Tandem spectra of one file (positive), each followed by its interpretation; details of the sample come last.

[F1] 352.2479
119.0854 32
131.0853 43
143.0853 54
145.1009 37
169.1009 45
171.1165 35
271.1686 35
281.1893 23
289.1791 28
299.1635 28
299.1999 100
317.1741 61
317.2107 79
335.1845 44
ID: Likely formula C20H30O4 ([M+NH4]+, ion C20H34NO4+). RT 8.1 min.
Annotated peaks: 317.2107 = C20H29O3+ (loss of H2O + NH3) | 299.1999 = C20H27O2+ (loss of 2 H2O + NH3) | 289.1791 = C18H25O3+ (loss of C2H9NO) | 281.1893 = C20H25O+ (loss of H9NO3) | 271.1686 = C18H23O2+ (loss of C2H11NO2) | 171.1165 = C13H15+ | 169.1009 = C13H13+ | 143.0853 = C11H11+ | 131.0853 = C10H11+ | 119.0854 = C9H11+

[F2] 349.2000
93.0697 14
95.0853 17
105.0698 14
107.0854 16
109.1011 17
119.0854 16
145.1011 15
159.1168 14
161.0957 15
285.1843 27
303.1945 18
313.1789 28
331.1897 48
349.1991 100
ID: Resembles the [M+H]+ spectrum of 3,8,12,16-tetramethyl-7,18-dioxatricyclo[13.3.0.06,8]octadeca-2,11,15-trien-17-one (CC1=CCCC2(C)OC2CCC(C)=CC2OC(=O)C(C)=C2CC1, m/z 317.2111); the precursor differs by +O2. Ion C20H29O5+, neutral C20H28O5. Treat the relationship as a lead only. RT 8.0 min.
Annotated peaks: 349.1991 = C20H29O5+ precursor | 331.1897 = C20H27O4+ (loss of H2O) | 313.1789 = C20H25O3+ (loss of 2 H2O) | 303.1945 = C19H27O3+ (loss of CH2O2) | 285.1843 = C19H25O2+ (loss of CH2O2 + H2O) | 161.0957 = C11H13O+ | 159.1168 = C12H15+ | 119.0854 = C9H11+ | 109.1011 = C8H13+ | 107.0854 = C8H11+ | 105.0698 = C8H9+ | 95.0853 = C7H11+ | 93.0697 = C7H9+

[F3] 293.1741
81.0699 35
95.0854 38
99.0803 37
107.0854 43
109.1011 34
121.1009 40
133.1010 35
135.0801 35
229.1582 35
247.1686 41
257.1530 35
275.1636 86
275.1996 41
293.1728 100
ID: The ion is C17H25O4+. RT 8.0 min.
Annotated peaks: 293.1728 = C17H25O4+ precursor | 275.1636 = C17H23O3+ (loss of H2O) | 257.1530 = C17H21O2+ (loss of 2 H2O) | 247.1686 = C16H23O2+ (loss of CH2O2) | 229.1582 = C16H21O+ (loss of CH2O2 + H2O) | 135.0801 = C9H11O+ | 109.1011 = C8H13+ | 107.0854 = C8H11+ | 99.0803 = C6H11O+ | 95.0854 = C7H11+ | 81.0699 = C6H9+

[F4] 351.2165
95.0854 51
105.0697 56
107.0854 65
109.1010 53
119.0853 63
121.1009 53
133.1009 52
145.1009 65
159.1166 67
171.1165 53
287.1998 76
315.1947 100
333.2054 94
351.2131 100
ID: The ion is C20H31O5+. RT 8.0 min.
Annotated peaks: 351.2131 = C20H31O5+ precursor | 333.2054 = C20H29O4+ (loss of H2O) | 315.1947 = C20H27O3+ (loss of 2 H2O) | 287.1998 = C19H27O2+ (loss of CH2O2 + H2O) | 171.1165 = C13H15+ | 159.1166 = C12H15+ | 119.0853 = C9H11+ | 109.1010 = C8H13+ | 107.0854 = C8H11+ | 105.0697 = C8H9+ | 95.0854 = C7H11+

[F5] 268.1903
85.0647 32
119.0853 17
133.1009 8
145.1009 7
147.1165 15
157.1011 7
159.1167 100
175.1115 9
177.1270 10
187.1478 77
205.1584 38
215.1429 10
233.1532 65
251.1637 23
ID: Likely formula C15H22O3 ([M+NH4]+, ion C15H26NO3+). Likely class: Prenol lipids. RT 8.0 min.
Annotated peaks: 251.1637 = C15H23O3+ (loss of NH3) | 233.1532 = C15H21O2+ (loss of H2O + NH3) | 215.1429 = C15H19O+ (loss of 2 H2O + NH3) | 205.1584 = C14H21O+ (loss of CH5NO2) | 187.1478 = C14H19+ (loss of CH7NO3) | 177.1270 = C12H17O+ (loss of C3H9NO2) | 175.1115 = C12H15O+ (loss of C3H11NO2) | 159.1167 = C12H15+ | 157.1011 = C12H13+ | 147.1165 = C11H15+ | 119.0853 = C9H11+ | 85.0647 = C5H9O+

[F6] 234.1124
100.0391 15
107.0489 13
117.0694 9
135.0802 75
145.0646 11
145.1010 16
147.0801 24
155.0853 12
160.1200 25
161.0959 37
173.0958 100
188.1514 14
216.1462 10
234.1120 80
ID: Likely formula C13H15NO3 ([M+H]+, ion C13H16NO3+). RT 8.1 min.
Annotated peaks: 234.1120 = C13H16NO3+ precursor | 173.0958 = C12H13O+ (loss of CH3NO2) | 161.0959 = C11H13O+ (loss of C2H3NO2) | 155.0853 = C12H11+ (loss of CH5NO3) | 147.0801 = C10H11O+ (loss of C3H5NO2) | 145.0646 = C10H9O+ (loss of C3H7NO2) | 135.0802 = C9H11O+ (loss of C4H5NO2) | 117.0694 = C9H9+ | 107.0489 = C7H7O+ | 100.0391 = C4H6NO2+

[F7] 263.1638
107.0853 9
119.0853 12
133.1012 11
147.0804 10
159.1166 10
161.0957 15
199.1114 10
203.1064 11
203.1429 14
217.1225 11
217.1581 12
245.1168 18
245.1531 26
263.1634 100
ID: The ion is C16H23O3+. RT 8.1 min.
Annotated peaks: 263.1634 = C16H23O3+ precursor | 245.1531 = C16H21O2+ (loss of H2O) | 217.1581 = C15H21O+ (loss of CH2O2) | 217.1225 = C14H17O2+ (loss of C2H6O) | 203.1429 = C14H19O+ (loss of C2H4O2) | 203.1064 = C13H15O2+ (loss of C3H8O) | 199.1114 = C14H15O+ (loss of C2H8O2) | 161.0957 = C11H13O+ | 159.1166 = C12H15+ | 147.0804 = C10H11O+ | 119.0853 = C9H11+ | 107.0853 = C8H11+

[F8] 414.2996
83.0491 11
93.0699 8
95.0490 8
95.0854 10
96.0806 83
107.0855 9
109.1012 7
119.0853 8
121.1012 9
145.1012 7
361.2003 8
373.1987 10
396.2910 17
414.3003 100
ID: The ion is C26H40NO3+. RT 8.1 min.
Annotated peaks: 414.3003 = C26H40NO3+ precursor | 119.0853 = C9H11+ | 109.1012 = C8H13+ | 107.0855 = C8H11+ | 96.0806 = C6H10N+ | 95.0854 = C7H11+ | 95.0490 = C6H7O+ | 93.0699 = C7H9+ | 83.0491 = C5H7O+
